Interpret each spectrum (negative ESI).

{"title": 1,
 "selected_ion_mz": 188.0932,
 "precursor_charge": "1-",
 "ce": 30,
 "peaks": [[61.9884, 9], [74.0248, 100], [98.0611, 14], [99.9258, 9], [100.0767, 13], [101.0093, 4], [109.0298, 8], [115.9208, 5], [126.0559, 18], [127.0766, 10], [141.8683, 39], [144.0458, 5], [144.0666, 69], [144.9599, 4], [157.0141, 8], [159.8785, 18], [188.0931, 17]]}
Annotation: The ion is C8H14NO4-. Class: Carboxylic acids and derivatives. Elutes at 236 s.
Peaks:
  188.0931 C8H14NO4- precursor
  144.0666 C6H10NO3- loss of C2H4O
  127.0766 C7H11O2- loss of CH3NO2
  126.0559 C6H8NO2- loss of C2H6O2
  109.0298 C6H5O2- loss of C2H9NO2
  100.0767 C5H10NO- loss of C3H4O3
  98.0611 C5H8NO- loss of C3H6O3
  74.0248 C2H4NO2-

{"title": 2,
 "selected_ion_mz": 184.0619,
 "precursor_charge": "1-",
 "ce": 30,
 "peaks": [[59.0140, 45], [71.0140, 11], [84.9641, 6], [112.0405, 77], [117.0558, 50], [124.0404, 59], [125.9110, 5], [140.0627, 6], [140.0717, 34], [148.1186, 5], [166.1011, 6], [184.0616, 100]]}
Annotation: The ion is C8H10NO4-. Elutes at 237 s.
Peaks:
  184.0616 C8H10NO4- precursor
  140.0717 C7H10NO2- loss of CO2
  124.0404 C6H6NO2- loss of C2H4O2
  117.0558 C5H9O3- loss of C3HNO
  112.0405 C5H6NO2- loss of C3H4O2
  71.0140 C3H3O2-
  59.0140 C2H3O2-

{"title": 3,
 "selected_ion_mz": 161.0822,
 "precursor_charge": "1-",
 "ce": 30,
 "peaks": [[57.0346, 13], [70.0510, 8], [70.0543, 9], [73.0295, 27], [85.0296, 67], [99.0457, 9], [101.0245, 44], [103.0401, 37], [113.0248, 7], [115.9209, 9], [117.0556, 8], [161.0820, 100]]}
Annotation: The ion is C7H13O4-. Elutes at 242 s.
Peaks:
  161.0820 C7H13O4- precursor
  117.0556 C5H9O3- loss of C2H4O
  113.0248 C5H5O3- loss of C2H8O
  103.0401 C4H7O3- loss of C3H6O
  101.0245 C4H5O3- loss of C3H8O
  99.0457 C5H7O2- loss of C2H6O2
  85.0296 C4H5O2- loss of C3H8O2
  73.0295 C3H5O2- loss of C4H8O2
  57.0346 C3H5O-

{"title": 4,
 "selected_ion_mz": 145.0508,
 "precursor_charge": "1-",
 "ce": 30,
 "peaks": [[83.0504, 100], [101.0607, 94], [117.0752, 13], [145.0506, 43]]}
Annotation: The ion is C6H9O4-. Elutes at 250 s.
Peaks:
  145.0506 C6H9O4- precursor
  101.0607 C5H9O2- loss of CO2
  83.0504 C5H7O- loss of CH2O3

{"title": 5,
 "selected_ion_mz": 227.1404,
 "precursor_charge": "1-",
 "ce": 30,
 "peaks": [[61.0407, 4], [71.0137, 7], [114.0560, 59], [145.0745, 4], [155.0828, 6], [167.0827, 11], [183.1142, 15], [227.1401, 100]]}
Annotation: Ion C11H19N2O3-, likely [M-H]- of C11H20N2O3; structure open. Class: Carboxylic acids and derivatives. Elutes at 252 s.
Peaks:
  227.1401 C11H19N2O3- precursor
  183.1142 C9H15N2O2- loss of C2H4O
  167.0827 C8H11N2O2- loss of C3H8O
  155.0828 C7H11N2O2- loss of C4H8O
  114.0560 C5H8NO2-
  71.0137 C3H3O2-
Ranked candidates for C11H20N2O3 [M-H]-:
  Leucylproline, CC(C)CC(N)C(=O)N1CCCC1C(=O)O, p=0.14
  H-Ile-Pro-OH, CCC(C)C(N)C(=O)N1CCCC1C(=O)O, p=0.14
  something else, p=0.72

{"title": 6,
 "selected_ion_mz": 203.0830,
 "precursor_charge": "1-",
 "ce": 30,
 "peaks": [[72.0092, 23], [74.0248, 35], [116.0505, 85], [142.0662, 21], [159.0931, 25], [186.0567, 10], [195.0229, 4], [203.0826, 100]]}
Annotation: [M-H]- of Tryptophan (C11H12N2O2); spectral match. c1ccc2[nH]cc(CC(N)C(=O)O)c2c1. Class: Organoheterocyclic compounds / Indoles and derivatives. Elutes at 255 s.
Peaks:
  203.0826 C11H11N2O2- precursor
  186.0567 C11H8NO2- loss of NH3
  159.0931 C10H11N2- loss of CO2
  142.0662 C10H8N- loss of CH3NO2
  116.0505 C8H6N- loss of C3H5NO2
  74.0248 C2H4NO2- glycinate
  72.0092 C2H2NO2-

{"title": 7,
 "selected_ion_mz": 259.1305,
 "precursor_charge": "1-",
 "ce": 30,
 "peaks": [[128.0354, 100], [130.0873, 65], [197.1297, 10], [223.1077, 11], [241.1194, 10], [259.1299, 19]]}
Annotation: The ion is C11H19N2O5-. Elutes at 268 s.
Peaks:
  259.1299 C11H19N2O5- precursor
  241.1194 C11H17N2O4- loss of H2O
  223.1077 C11H15N2O3- loss of 2 H2O
  197.1297 C10H17N2O2- loss of CH2O3
  130.0873 C6H12NO2-
  128.0354 C5H6NO3-

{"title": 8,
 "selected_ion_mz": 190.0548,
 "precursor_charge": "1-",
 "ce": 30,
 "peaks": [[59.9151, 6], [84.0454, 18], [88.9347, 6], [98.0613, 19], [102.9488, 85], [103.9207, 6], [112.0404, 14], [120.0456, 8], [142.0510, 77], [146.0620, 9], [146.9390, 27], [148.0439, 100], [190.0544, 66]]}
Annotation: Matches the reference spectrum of N-acetyl-dl-methionine. Formula C7H13NO3S, ion [M-H]-, structure CSCCC(NC(C)=O)C(=O)O. Elutes at 271 s.
Peaks:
  190.0544 C7H12NO3S- precursor
  148.0439 C5H10NO2S- loss of C2H2O
  142.0510 C6H8NO3- loss of CH4S
  112.0404 C5H6NO2- loss of C2H6OS
  98.0613 C5H8NO- loss of C2H4O2S
  84.0454 C4H6NO-

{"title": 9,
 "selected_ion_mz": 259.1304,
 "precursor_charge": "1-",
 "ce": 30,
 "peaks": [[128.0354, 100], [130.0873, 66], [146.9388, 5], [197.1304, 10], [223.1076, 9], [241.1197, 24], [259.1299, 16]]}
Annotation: The ion is C11H19N2O5-. Class: Carboxylic acids and derivatives. Elutes at 284 s.
Peaks:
  259.1299 C11H19N2O5- precursor
  241.1197 C11H17N2O4- loss of H2O
  223.1076 C11H15N2O3- loss of 2 H2O
  130.0873 C6H12NO2-
  128.0354 C5H6NO3-

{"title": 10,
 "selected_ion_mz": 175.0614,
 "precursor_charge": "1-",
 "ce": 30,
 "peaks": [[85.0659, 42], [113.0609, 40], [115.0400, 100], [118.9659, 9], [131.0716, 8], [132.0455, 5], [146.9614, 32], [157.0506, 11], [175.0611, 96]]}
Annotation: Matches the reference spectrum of 2-Isopropylmalic acid. Formula C7H12O5, ion [M-H]-, structure CC(C)C(O)(CC(=O)O)C(=O)O. Belongs to Lipids and lipid-like molecules > Fatty Acyls. Elutes at 294 s.
Peaks:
  175.0611 C7H11O5- precursor
  157.0506 C7H9O4- loss of H2O
  131.0716 C6H11O3- loss of CO2
  115.0400 C5H7O3- loss of C2H4O2
  113.0609 C6H9O2- loss of CH2O3
  85.0659 C5H9O- loss of C2H2O4

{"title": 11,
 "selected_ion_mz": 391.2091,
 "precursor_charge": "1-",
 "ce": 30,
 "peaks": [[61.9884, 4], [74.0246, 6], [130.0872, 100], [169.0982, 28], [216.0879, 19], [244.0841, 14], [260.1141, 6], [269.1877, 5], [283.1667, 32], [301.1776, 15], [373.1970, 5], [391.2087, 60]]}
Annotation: Ion C17H31N2O8-, likely [M-H]- of C17H32N2O8; structure open. Class: Carboxylic acids and derivatives. Elutes at 340 s.
Peaks:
  391.2087 C17H31N2O8- precursor
  373.1970 C17H29N2O7- loss of H2O
  301.1776 C14H25N2O5- loss of C3H6O3
  283.1667 C14H23N2O4-
  269.1877 C14H25N2O3-
  260.1141 C11H18NO6-
  216.0879 C9H14NO5-
  169.0982 C8H13N2O2-
  130.0872 C6H12NO2-
  74.0246 C2H4NO2-
Ranked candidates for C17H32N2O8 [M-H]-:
  CC(C)CC(NC(=O)C(NC1(CO)OC(CO)C(O)C1O)C(C)C)C(=O)O, p=0.07
  CCC(C)C(NC1(CO)OCC(O)C(O)C1O)C(=O)NC(C(=O)O)C(C)C, p=0.04
  something else, p=0.89

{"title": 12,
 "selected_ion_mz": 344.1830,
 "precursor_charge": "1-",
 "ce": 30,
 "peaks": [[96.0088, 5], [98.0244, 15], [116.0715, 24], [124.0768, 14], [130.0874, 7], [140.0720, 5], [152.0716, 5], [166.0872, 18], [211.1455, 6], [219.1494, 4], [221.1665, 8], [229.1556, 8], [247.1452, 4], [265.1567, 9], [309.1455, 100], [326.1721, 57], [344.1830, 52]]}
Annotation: Ion C15H26N3O6-, likely [M-H]- of C15H27N3O6; structure open. Elutes at 349 s.
Peaks:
  344.1830 C15H26N3O6- precursor
  326.1721 C15H24N3O5- loss of H2O
  309.1455 C15H21N2O5- loss of H2O + NH3
  247.1452 C14H19N2O2- loss of CH7NO4
  229.1556 C11H21N2O3-
  221.1665 C13H21N2O-
  219.1494 C13H19N2O-
  211.1455 C11H19N2O2-
  166.0872 C9H12NO2-
  152.0716 C8H10NO2-
  140.0720 C7H10NO2-
  130.0874 C6H12NO2-
  124.0768 C7H10NO-
  116.0715 C5H10NO2-
  98.0244 C4H4NO2-
  96.0088 C4H2NO2-
Ranked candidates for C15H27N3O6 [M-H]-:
  Asp-Leu-Val, CC(C)CC(NC(=O)C(N)CC(=O)O)C(=O)NC(C(=O)O)C(C)C, p=0.08
  Asp-Val-Ile, CCC(C)C(NC(=O)C(NC(=O)C(N)CC(=O)O)C(C)C)C(=O)O, p=0.07
  Asp-Val-Leu, CC(C)CC(NC(=O)C(NC(=O)C(N)CC(=O)O)C(C)C)C(=O)O, p=0.06
  Asp-Ile-Val, CCC(C)C(NC(=O)C(N)CC(=O)O)C(=O)NC(C(=O)O)C(C)C, p=0.04
  something else, p=0.75

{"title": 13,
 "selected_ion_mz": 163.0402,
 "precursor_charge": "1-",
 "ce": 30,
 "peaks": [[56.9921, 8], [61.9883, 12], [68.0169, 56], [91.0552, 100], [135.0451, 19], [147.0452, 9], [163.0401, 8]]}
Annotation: The ion is C9H7O3-. Elutes at 359 s.
Peaks:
  163.0401 C9H7O3- precursor
  135.0451 C8H7O2- loss of CO
  91.0552 C7H7- loss of C2O3

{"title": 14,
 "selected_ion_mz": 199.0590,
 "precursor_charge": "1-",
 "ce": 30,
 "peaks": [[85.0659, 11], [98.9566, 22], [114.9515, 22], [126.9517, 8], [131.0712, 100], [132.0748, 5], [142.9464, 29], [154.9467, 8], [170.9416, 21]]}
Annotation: The ion is C7H12NaO5-. This ion alone may not settle the call. Elutes at 361 s.
Peaks:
  131.0712 C6H11O3- loss of CHNaO2
  85.0659 C5H9O-

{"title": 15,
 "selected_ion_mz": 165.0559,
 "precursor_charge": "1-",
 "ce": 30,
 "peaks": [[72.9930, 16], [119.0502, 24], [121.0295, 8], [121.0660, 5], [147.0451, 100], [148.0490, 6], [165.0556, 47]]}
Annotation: The ion is C9H9O3-. Elutes at 404 s.
Peaks:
  165.0556 C9H9O3- precursor
  147.0451 C9H7O2- loss of H2O
  121.0660 C8H9O- loss of CO2
  121.0295 C7H5O2- loss of C2H4O
  119.0502 C8H7O- loss of CH2O2
  72.9930 C2HO3- loss of C7H8

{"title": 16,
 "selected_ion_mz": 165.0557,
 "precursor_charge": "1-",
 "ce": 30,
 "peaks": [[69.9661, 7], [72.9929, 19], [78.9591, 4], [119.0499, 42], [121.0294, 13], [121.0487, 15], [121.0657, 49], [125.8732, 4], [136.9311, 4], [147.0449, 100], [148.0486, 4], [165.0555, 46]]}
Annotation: The ion is C9H9O3-. Class: Phenylpropanoic acids. Elutes at 435 s.
Peaks:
  165.0555 C9H9O3- precursor
  147.0449 C9H7O2- loss of H2O
  121.0657 C8H9O- loss of CO2
  121.0294 C7H5O2- loss of C2H4O
  119.0499 C8H7O- loss of CH2O2
  72.9929 C2HO3- loss of C7H8

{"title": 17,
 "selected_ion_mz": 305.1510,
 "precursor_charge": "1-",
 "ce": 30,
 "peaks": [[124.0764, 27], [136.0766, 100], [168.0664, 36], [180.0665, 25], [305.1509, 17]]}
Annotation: The ion is C16H21N2O4-. Elutes at 437 s.
Peaks:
  305.1509 C16H21N2O4- precursor
  180.0665 C9H10NO3-
  168.0664 C8H10NO3-
  136.0766 C8H10NO-
  124.0764 C7H10NO-

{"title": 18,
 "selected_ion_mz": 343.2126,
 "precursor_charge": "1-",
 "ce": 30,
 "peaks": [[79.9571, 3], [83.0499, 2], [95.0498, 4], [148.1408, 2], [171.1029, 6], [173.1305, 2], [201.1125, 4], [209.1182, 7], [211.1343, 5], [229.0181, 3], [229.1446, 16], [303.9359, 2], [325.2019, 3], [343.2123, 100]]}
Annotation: Ion C18H31O6-, likely [M-H]- of C18H32O6; structure open. Class: Fatty Acyls. Elutes at 523 s.
Peaks:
  343.2123 C18H31O6- precursor
  325.2019 C18H29O5- loss of H2O
  229.1446 C12H21O4-
  211.1343 C12H19O3-
  209.1182 C12H17O3-
  201.1125 C10H17O4-
  171.1029 C9H15O3-
  95.0498 C6H7O-
  83.0499 C5H7O-

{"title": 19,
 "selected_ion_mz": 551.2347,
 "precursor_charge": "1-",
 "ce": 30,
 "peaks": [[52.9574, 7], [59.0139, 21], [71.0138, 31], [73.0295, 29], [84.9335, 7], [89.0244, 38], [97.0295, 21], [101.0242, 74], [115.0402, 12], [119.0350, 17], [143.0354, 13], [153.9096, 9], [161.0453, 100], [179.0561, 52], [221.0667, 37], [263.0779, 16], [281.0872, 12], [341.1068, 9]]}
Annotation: The ion is C24H39O14-. Elutes at 577 s.
Peaks:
  281.0872 C10H17O9-
  263.0779 C10H15O8-
  221.0667 C8H13O7-
  179.0561 C6H11O6-
  161.0453 C6H9O5-
  143.0354 C6H7O4-
  119.0350 C4H7O4-
  115.0402 C5H7O3-
  101.0242 C4H5O3-
  97.0295 C5H5O2-
  89.0244 C3H5O3-
  73.0295 C3H5O2-
  71.0138 C3H3O2-
  59.0139 C2H3O2-

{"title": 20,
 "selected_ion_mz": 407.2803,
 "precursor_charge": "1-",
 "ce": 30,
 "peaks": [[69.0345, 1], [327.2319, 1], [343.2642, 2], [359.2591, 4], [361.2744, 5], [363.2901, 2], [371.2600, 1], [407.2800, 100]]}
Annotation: The ion is C24H39O5-. Class: Steroids and steroid derivatives. Elutes at 589 s.
Peaks:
  407.2800 C24H39O5- precursor
  371.2600 C24H35O3- loss of 2 H2O
  363.2901 C23H39O3- loss of CO2
  361.2744 C23H37O3- loss of CH2O2
  359.2591 C23H35O3- loss of CH4O2
  343.2642 C23H35O2- loss of CH2O2 + H2O
  327.2319 C22H31O2- loss of C2H8O3
  69.0345 C4H5O-

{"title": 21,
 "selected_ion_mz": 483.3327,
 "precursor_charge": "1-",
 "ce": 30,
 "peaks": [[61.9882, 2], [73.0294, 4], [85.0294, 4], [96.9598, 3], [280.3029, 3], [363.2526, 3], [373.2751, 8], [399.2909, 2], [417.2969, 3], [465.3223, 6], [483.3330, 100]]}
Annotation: The ion is C27H47O7-. Class: Steroids and steroid derivatives. Elutes at 633 s.
Peaks:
  483.3330 C27H47O7- precursor
  465.3223 C27H45O6- loss of H2O
  399.2909 C26H39O3- loss of CH8O4
  373.2751 C24H37O3-
  363.2526 C22H35O4-
  85.0294 C4H5O2-
  73.0294 C3H5O2-

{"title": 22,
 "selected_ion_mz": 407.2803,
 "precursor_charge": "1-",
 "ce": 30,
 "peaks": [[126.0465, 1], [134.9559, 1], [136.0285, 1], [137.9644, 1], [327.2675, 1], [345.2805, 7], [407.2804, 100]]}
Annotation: The ion is C24H39O5-. Elutes at 643 s.
Peaks:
  407.2804 C24H39O5- precursor
  345.2805 C23H37O2- loss of CH2O3
  126.0465 C10H6-•

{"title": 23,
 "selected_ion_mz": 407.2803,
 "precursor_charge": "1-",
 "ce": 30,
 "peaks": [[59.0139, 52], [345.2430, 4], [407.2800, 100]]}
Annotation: The ion is C24H39O5-. Class: Steroids and steroid derivatives. Elutes at 660 s.
Peaks:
  407.2800 C24H39O5- precursor
  345.2430 C22H33O3- loss of C2H6O2
  59.0139 C2H3O2-

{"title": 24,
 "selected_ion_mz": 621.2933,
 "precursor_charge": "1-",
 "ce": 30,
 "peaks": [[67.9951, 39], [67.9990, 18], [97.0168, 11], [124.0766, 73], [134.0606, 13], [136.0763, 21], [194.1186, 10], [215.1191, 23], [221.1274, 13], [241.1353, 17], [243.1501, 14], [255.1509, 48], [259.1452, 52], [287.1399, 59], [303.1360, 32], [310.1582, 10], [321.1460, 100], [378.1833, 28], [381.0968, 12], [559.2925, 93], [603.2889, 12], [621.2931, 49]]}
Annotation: Ion C33H41N4O8-, likely [M-H]- of C33H42N4O8; structure open. Class: Tetrapyrroles and derivatives. Elutes at 674 s.
Peaks:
  621.2931 C33H41N4O8- precursor
  559.2925 C32H39N4O5- loss of CH2O3
  381.0968 C21H17O7-
  321.1460 C16H21N2O5-
  310.1582 C20H22O3-•
  287.1399 C16H19N2O3-
  259.1452 C15H19N2O2-
  255.1509 C16H19N2O-
  243.1501 C15H19N2O-
  241.1353 C15H17N2O-
  215.1191 C13H15N2O-
  194.1186 C11H16NO2-
  136.0763 C8H10NO-
  134.0606 C8H8NO-
  124.0766 C7H10NO-
  97.0168 C4H3NO2-•

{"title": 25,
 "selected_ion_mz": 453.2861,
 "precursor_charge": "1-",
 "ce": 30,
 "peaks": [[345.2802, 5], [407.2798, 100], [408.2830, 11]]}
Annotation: The ion is C25H41O7-. Elutes at 678 s.
Peaks:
  407.2798 C24H39O5- loss of CH2O2
  345.2802 C23H37O2-

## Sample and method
MS platform: Thermo Scientific Q Exactive Plus
